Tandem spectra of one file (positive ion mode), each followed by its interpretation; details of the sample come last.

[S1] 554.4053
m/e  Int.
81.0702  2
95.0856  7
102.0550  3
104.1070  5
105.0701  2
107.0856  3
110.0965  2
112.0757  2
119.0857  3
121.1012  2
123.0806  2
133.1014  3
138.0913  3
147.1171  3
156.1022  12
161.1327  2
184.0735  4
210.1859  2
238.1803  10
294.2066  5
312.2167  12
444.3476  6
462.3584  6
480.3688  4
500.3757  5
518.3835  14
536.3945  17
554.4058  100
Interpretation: C31H56NO7+; most likely C31H55NO7 as [M+H]+. No structure assigned. Estimated probability 0.88. Observed at 472 s.
Annotated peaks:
  81.0702 = C6H9+
  95.0856 = C7H11+
  102.0550 = C4H8NO2+
  104.1070 = C5H14NO+
  105.0701 = C8H9+
  107.0856 = C8H11+
  110.0965 = C7H12N+
  112.0757 = C6H10NO+
  119.0857 = C9H11+
  121.1012 = C9H13+
  123.0806 = C8H11O+
  133.1014 = C10H13+
  138.0913 = C8H12NO+
  147.1171 = C11H15+
  156.1022 = C8H14NO2+
  161.1327 = C12H17+
  184.0735 = C9H12O4+•
  210.1859 = C13H24NO+
  238.1803 = C14H24NO2+
  294.2066 = C17H28NO3+
  312.2167 = C17H30NO4+
  444.3476 = C28H46NO3+
  462.3584 = C28H48NO4+ loss of C3H8O3
  480.3688 = C28H50NO5+ loss of C3H6O2
  518.3835 = C31H52NO5+ loss of 2 H2O
  536.3945 = C31H54NO6+ loss of H2O
  554.4058 = C31H56NO7+ precursor

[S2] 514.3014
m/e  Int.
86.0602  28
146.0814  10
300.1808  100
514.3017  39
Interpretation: Formula only (level 4): ion C26H44NO9+; adduct uncertain. Observed at 475 s.
Annotated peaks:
  86.0602 = C4H8NO+
  146.0814 = C6H12NO3+
  300.1808 = C15H26NO5+
  514.3017 = C26H44NO9+ precursor

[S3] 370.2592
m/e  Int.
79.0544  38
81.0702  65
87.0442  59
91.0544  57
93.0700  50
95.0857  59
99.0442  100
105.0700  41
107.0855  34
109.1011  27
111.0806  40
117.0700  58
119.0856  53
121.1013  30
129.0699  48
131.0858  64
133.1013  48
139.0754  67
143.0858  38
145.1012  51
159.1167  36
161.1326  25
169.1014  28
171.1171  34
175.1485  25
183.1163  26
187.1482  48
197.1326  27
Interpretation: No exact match. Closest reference: 7-hydroxy-1,4a-dimethyl-9-oxo-7-propan-2-yl-2,3,4,4b,5,6,10,10a-octahydrophenanthrene-1-carboxylic acid, CC(C)C1(O)C=C2C(=O)CC3C(C)(C(=O)O)CCCC3(C)C2CC1 ([M+NH4]+ 352.2482), shifted by +18.0106 (+H2O). That gives C20H36NO5+. The link is tentative. Observed at 482 s.
Annotated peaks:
  79.0544 = C6H7+
  81.0702 = C6H9+
  87.0442 = C4H7O2+
  91.0544 = C7H7+
  93.0700 = C7H9+
  95.0857 = C7H11+
  105.0700 = C8H9+
  107.0855 = C8H11+
  109.1011 = C8H13+
  111.0806 = C7H11O+
  117.0700 = C9H9+
  119.0856 = C9H11+
  121.1013 = C9H13+
  129.0699 = C10H9+
  131.0858 = C10H11+
  133.1013 = C10H13+
  139.0754 = C8H11O2+
  143.0858 = C11H11+
  145.1012 = C11H13+
  159.1167 = C12H15+
  169.1014 = C13H13+
  171.1171 = C13H15+
  183.1163 = C14H15+
  197.1326 = C15H17+

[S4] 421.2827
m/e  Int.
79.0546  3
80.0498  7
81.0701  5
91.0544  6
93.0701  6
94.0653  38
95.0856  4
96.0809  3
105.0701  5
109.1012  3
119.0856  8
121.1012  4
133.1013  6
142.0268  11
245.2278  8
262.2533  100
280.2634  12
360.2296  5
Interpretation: C20H42N2O5P+; most likely C20H41N2O5P as [M+H]+. No structure assigned. Estimated probability 0.98. Observed at 488 s.
Ranked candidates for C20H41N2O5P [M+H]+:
  CCCCCCCCCC=CCCC=CC(O)C(N)COP(=O)(O)OCCN (in silico) (16%)
  not listed (84%)
Annotated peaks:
  80.0498 = C5H6N+
  81.0701 = C6H9+
  91.0544 = C7H7+
  93.0701 = C7H9+
  94.0653 = C6H8N+
  95.0856 = C7H11+
  105.0701 = C8H9+
  119.0856 = C9H11+
  133.1013 = C10H13+
  142.0268 = C2H9NO4P+
  262.2533 = C18H32N+
  280.2634 = C18H34NO+
  360.2296 = C18H35NO4P+ loss of C2H7NO

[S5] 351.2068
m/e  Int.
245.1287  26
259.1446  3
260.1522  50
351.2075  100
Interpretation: C22H27N2O2+; most likely C22H26N2O2 as [M+H]+. No structure assigned. Estimated probability 0.81. Observed at 493 s.
Annotated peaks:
  245.1287 = C14H17N2O2+
  259.1446 = C15H19N2O2+ loss of C7H8
  260.1522 = C15H20N2O2+•
  351.2075 = C22H27N2O2+ precursor

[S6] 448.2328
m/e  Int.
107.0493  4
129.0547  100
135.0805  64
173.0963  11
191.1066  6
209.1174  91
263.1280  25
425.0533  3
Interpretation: Composition C24H34NO7+; not identified further. Likely class: Benzene and substituted derivatives. Estimated probability 1.00. Observed at 495 s.
Annotated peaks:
  129.0547 = C6H9O3+
  135.0805 = C9H11O+
  173.0963 = C12H13O+
  191.1066 = C12H15O2+
  209.1174 = C12H17O3+
  263.1280 = C15H19O4+

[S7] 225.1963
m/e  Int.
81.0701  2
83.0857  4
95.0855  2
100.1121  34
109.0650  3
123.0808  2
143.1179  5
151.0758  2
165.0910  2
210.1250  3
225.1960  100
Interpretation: C13H24N2O, seen as [M+H]+; assigned to Dicyclohexylurea, O=C(NC1CCCCC1)NC1CCCCC1. Likely class: Organic carbonic acids and derivatives. Estimated probability 0.95. Observed at 505 s.
Ranked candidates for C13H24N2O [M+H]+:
  Dicyclohexylurea, O=C(NC1CCCCC1)NC1CCCCC1 (95%)
  not listed (5%)
Annotated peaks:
  81.0701 = C6H9+
  83.0857 = C6H11+
  95.0855 = C7H11+
  100.1121 = C6H14N+
  109.0650 = C7H9O+
  123.0808 = C8H11O+
  143.1179 = C7H15N2O+ loss of C6H10
  225.1960 = C13H25N2O+ precursor

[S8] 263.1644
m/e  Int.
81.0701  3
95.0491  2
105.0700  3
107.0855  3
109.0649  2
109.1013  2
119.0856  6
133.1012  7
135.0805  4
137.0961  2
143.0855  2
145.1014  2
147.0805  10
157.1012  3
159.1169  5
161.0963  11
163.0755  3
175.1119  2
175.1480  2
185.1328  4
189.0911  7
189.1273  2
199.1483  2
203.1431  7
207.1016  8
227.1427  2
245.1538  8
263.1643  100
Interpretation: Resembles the [M+H]+ spectrum of Eremofortin B (CC(C)=C1CC2(C)C(=CC1=O)C1OC1C(O)C2C, m/z 249.1485); the precursor differs by +CH2. Likely C16H22O3, observed as [M+H]+. Treat the relationship as a lead only. Observed at 507 s.
Annotated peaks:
  105.0700 = C8H9+
  107.0855 = C8H11+
  109.0649 = C7H9O+
  109.1013 = C8H13+
  119.0856 = C9H11+
  133.1012 = C10H13+
  135.0805 = C9H11O+
  137.0961 = C9H13O+
  143.0855 = C11H11+
  145.1014 = C11H13+
  147.0805 = C10H11O+
  157.1012 = C12H13+
  159.1169 = C12H15+
  161.0963 = C11H13O+
  163.0755 = C10H11O2+
  175.1119 = C12H15O+ loss of C4H8O2
  175.1480 = C13H19+ loss of C3H4O3
  185.1328 = C14H17+ loss of C2H6O3
  189.0911 = C12H13O2+ loss of C4H10O
  189.1273 = C13H17O+ loss of C3H6O2
  199.1483 = C15H19+ loss of CH2O2 + H2O
  203.1431 = C14H19O+ loss of C2H4O2
  207.1016 = C12H15O3+ loss of C4H8
  227.1427 = C16H19O+ loss of 2 H2O
  245.1538 = C16H21O2+ loss of H2O
  263.1643 = C16H23O3+ precursor

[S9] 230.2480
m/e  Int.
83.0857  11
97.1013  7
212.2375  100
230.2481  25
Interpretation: C14H32NO+; most likely C14H31NO as [M+H]+. No structure assigned. Estimated probability 0.99. Observed at 508 s.
Annotated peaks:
  83.0857 = C6H11+
  97.1013 = C7H13+
  212.2375 = C14H30N+ loss of H2O
  230.2481 = C14H32NO+ precursor

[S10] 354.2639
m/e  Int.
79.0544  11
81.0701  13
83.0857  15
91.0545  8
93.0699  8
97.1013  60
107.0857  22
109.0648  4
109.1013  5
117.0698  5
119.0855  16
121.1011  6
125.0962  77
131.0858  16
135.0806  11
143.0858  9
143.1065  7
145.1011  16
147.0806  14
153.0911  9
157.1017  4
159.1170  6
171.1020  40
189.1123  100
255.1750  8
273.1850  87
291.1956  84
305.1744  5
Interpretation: C20H36NO4+; most likely C20H32O4 as [M+NH4]+. No structure assigned. Estimated probability 0.77. Observed at 513 s.
Annotated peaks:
  79.0544 = C6H7+
  81.0701 = C6H9+
  83.0857 = C6H11+
  91.0545 = C7H7+
  93.0699 = C7H9+
  97.1013 = C7H13+
  107.0857 = C8H11+
  109.0648 = C7H9O+
  109.1013 = C8H13+
  117.0698 = C9H9+
  119.0855 = C9H11+
  121.1011 = C9H13+
  125.0962 = C8H13O+
  131.0858 = C10H11+
  135.0806 = C9H11O+
  143.0858 = C11H11+
  143.1065 = C8H15O2+
  145.1011 = C11H13+
  147.0806 = C10H11O+
  153.0911 = C9H13O2+
  157.1017 = C12H13+
  159.1170 = C12H15+
  171.1020 = C9H15O3+
  189.1123 = C9H17O4+
  255.1750 = C18H23O+ loss of C2H13NO3
  273.1850 = C18H25O2+ loss of C2H11NO2
  291.1956 = C18H27O3+ loss of C2H9NO

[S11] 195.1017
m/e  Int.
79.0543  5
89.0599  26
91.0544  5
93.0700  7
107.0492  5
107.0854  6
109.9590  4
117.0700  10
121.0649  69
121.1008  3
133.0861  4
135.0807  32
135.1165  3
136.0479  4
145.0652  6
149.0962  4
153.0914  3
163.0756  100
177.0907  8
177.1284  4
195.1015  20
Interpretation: C11H15O3+; most likely C11H14O3 as [M+H]+. No structure assigned. Estimated probability 0.73. Observed at 516 s.
Annotated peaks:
  79.0543 = C6H7+
  91.0544 = C7H7+
  93.0700 = C7H9+
  107.0492 = C7H7O+ loss of C4H8O2
  107.0854 = C8H11+ loss of C3H4O3
  117.0700 = C9H9+ loss of C2H6O3
  121.0649 = C8H9O+ loss of C3H6O2
  135.0807 = C9H11O+ loss of C2H4O2
  145.0652 = C10H9O+ loss of CH6O2
  149.0962 = C10H13O+ loss of CH2O2
  163.0756 = C10H11O2+ loss of CH4O
  177.0907 = C11H13O2+ loss of H2O
  195.1015 = C11H15O3+ precursor

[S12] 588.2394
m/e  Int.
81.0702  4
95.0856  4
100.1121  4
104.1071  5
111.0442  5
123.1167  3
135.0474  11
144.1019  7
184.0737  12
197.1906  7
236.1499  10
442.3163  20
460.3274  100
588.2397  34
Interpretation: No annotation. Observed at 521 s.

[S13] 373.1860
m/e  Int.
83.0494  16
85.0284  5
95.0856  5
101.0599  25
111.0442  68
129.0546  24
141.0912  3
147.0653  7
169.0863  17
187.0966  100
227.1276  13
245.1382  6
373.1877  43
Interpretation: Composition C18H29O8+; not identified further. Estimated probability 0.96. Observed at 536 s.
Annotated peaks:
  83.0494 = C5H7O+
  85.0284 = C4H5O2+
  95.0856 = C7H11+
  101.0599 = C5H9O2+
  111.0442 = C6H7O2+
  129.0546 = C6H9O3+
  147.0653 = C6H11O4+
  169.0863 = C9H13O3+
  187.0966 = C9H15O4+
  227.1276 = C12H19O4+
  245.1382 = C12H21O5+
  373.1877 = C18H29O8+ precursor

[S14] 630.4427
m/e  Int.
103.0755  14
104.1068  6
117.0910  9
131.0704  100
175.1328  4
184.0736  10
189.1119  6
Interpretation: C30H64NO12+; most likely C30H60O12 as [M+NH4]+. No structure assigned. Estimated probability 0.95. Observed at 544 s.
Ranked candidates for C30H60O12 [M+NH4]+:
  CC(O)COC(C)COC(C)COC(C)COC(C)COC(C)COC(C)COC(C)COC(C)COC(C)C(=O)O (in silico) (9%)
  CC(O)COC(C)COC(C)COC(C)COC(C)COC(C)COC(C)COC(C)COC(C)COCCC(=O)O (6%)
  not listed (85%)
Annotated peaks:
  103.0755 = C5H11O2+
  117.0910 = C6H13O2+
  131.0704 = C6H11O3+
  184.0736 = C9H12O4+•
  189.1119 = C9H17O4+

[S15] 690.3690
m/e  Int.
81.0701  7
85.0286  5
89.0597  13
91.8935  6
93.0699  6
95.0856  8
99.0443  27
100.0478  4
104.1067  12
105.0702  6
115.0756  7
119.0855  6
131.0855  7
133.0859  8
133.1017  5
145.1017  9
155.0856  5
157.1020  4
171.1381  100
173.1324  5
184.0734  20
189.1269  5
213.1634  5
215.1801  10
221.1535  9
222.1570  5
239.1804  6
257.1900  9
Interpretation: Composition C31H57NNaO14+; not identified further. This ion alone may not settle the call. Estimated probability 0.92. Observed at 546 s.
Annotated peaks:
  81.0701 = C6H9+
  85.0286 = C4H5O2+
  89.0597 = C4H9O2+
  93.0699 = C7H9+
  95.0856 = C7H11+
  99.0443 = C5H7O2+
  104.1067 = C5H14NO+
  105.0702 = C8H9+
  115.0756 = C6H11O2+
  119.0855 = C9H11+
  131.0855 = C10H11+
  133.0859 = C6H13O3+
  133.1017 = C10H13+
  145.1017 = C11H13+
  155.0856 = C12H11+
  157.1020 = C12H13+
  171.1381 = C10H19O2+
  173.1324 = C13H17+
  189.1269 = C13H17O+
  213.1634 = C16H21+
  215.1801 = C16H23+
  221.1535 = C14H21O2+
  239.1804 = C18H23+
  257.1900 = C18H25O+

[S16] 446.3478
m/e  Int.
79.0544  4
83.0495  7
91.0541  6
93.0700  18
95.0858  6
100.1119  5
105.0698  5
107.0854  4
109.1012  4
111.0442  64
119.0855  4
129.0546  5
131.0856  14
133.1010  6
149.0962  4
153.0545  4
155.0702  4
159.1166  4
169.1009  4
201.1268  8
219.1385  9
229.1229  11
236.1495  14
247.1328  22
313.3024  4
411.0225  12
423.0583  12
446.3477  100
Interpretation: [M+H]+ of LDGTS 14:0, C24H47NO6 (rule-based lipid annotation). Branching and the place of the chain on the backbone are not determined. Observed at 569 s.
Annotated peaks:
  79.0544 = C6H7+
  83.0495 = C5H7O+
  91.0541 = C7H7+
  93.0700 = C7H9+
  95.0858 = C7H11+
  100.1119 = C6H14N+
  105.0698 = C8H9+
  107.0854 = C8H11+
  109.1012 = C8H13+
  111.0442 = C6H7O2+
  119.0855 = C9H11+
  129.0546 = C6H9O3+
  131.0856 = C10H11+
  133.1010 = C10H13+
  149.0962 = C10H13O+
  153.0545 = C8H9O3+
  155.0702 = C8H11O3+
  159.1166 = C12H15+
  169.1009 = C13H13+
  201.1268 = C14H17O+
  219.1385 = C14H19O2+
  229.1229 = C15H17O2+
  236.1495 = C10H22NO5+
  446.3477 = C24H48NO6+ precursor

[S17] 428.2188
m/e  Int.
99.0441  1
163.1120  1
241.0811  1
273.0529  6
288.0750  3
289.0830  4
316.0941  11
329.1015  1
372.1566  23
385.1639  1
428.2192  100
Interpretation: Unknown. Observed at 575 s.

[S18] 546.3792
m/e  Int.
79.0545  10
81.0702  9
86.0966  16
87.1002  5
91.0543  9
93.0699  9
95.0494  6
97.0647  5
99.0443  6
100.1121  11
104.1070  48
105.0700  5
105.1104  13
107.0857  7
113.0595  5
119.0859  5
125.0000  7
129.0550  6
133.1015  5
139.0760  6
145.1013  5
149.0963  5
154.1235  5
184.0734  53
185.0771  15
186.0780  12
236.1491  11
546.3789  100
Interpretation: Lipid: LDGTS 22:6 (C32H51NO6, [M+H]+). The chain is known only by its carbons and double bonds. Observed at 586 s.
Annotated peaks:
  79.0545 = C6H7+
  81.0702 = C6H9+
  91.0543 = C7H7+
  93.0699 = C7H9+
  95.0494 = C6H7O+
  97.0647 = C6H9O+
  99.0443 = C5H7O2+
  100.1121 = C6H14N+
  105.0700 = C8H9+
  107.0857 = C8H11+
  113.0595 = C6H9O2+
  119.0859 = C9H11+
  129.0550 = C6H9O3+
  133.1015 = C10H13+
  139.0760 = C8H11O2+
  145.1013 = C11H13+
  149.0963 = C10H13O+
  154.1235 = C9H16NO+
  236.1491 = C10H22NO5+
  546.3789 = C32H52NO6+ precursor

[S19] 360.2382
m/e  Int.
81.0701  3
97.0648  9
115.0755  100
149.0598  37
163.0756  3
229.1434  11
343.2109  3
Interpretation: Ion formula probably C18H34NO6+. Estimated probability 0.86. Observed at 591 s.
Annotated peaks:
  97.0648 = C6H9O+
  115.0755 = C6H11O2+
  149.0598 = C9H9O2+
  229.1434 = C12H21O4+

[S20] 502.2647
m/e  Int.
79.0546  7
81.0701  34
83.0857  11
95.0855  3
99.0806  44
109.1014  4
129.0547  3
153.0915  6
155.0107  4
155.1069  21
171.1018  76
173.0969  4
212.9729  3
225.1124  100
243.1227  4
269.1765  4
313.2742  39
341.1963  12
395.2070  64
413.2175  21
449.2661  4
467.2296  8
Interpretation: C24H40NO10+; most likely C24H36O10 as [M+NH4]+. No structure assigned. Estimated probability 0.96. Observed at 592 s.
Annotated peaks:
  79.0546 = C6H7+
  81.0701 = C6H9+
  83.0857 = C6H11+
  99.0806 = C6H11O+
  153.0915 = C9H13O2+
  155.1069 = C9H15O2+
  171.1018 = C9H15O3+
  173.0969 = C12H13O+
  225.1124 = C12H17O4+
  313.2742 = C19H37O3+
  341.1963 = C18H29O6+
  395.2070 = C21H31O7+
  413.2175 = C21H33O8+ loss of C3H7NO2

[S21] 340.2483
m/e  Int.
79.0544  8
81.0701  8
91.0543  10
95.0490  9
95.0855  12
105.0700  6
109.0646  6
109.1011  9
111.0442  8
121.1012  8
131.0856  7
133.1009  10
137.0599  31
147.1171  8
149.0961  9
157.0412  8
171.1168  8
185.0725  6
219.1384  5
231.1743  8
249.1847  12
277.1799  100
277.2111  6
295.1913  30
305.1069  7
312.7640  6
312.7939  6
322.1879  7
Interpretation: Composition C19H34NO4+; not identified further. Estimated probability 0.98. Observed at 596 s.
Annotated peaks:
  79.0544 = C6H7+
  81.0701 = C6H9+
  91.0543 = C7H7+
  95.0490 = C6H7O+
  95.0855 = C7H11+
  105.0700 = C8H9+
  109.0646 = C7H9O+
  109.1011 = C8H13+
  111.0442 = C6H7O2+
  121.1012 = C9H13+
  131.0856 = C10H11+
  133.1009 = C10H13+
  137.0599 = C8H9O2+
  147.1171 = C11H15+
  149.0961 = C10H13O+
  171.1168 = C13H15+
  231.1743 = C16H23O+
  249.1847 = C16H25O2+ loss of C3H9NO2
  277.1799 = C17H25O3+ loss of C2H9NO
  295.1913 = C17H27O4+ loss of C2H7N

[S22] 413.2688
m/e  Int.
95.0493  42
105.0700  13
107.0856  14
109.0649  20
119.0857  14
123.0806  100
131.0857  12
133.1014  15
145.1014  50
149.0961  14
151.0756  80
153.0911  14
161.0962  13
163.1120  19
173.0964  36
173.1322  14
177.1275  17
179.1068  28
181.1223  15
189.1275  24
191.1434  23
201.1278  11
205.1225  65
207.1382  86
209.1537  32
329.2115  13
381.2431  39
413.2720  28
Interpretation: Composition C26H37O4+; not identified further. Estimated probability 0.98. Observed at 598 s.
Annotated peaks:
  95.0493 = C6H7O+
  105.0700 = C8H9+
  107.0856 = C8H11+
  109.0649 = C7H9O+
  119.0857 = C9H11+
  123.0806 = C8H11O+
  131.0857 = C10H11+
  133.1014 = C10H13+
  145.1014 = C11H13+
  149.0961 = C10H13O+
  151.0756 = C9H11O2+
  153.0911 = C9H13O2+
  161.0962 = C11H13O+
  163.1120 = C11H15O+
  173.0964 = C12H13O+
  173.1322 = C13H17+
  177.1275 = C12H17O+
  179.1068 = C11H15O2+
  181.1223 = C11H17O2+
  189.1275 = C13H17O+
  191.1434 = C13H19O+
  201.1278 = C14H17O+
  205.1225 = C13H17O2+
  207.1382 = C13H19O2+
  209.1537 = C13H21O2+
  329.2115 = C21H29O3+ loss of C5H8O
  381.2431 = C25H33O3+ loss of CH4O
  413.2720 = C26H37O4+ precursor

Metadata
Source given for the study: Ocean Environmental Samples
Acquired on: Q Exactive
Study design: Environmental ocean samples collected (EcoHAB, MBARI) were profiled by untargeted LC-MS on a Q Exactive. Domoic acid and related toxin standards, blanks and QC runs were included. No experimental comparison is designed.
Sample: method: Q Exactive
Project: 220420 EcoHABMBARI0421 EnvMetabOrbi
Keywords: Ocean
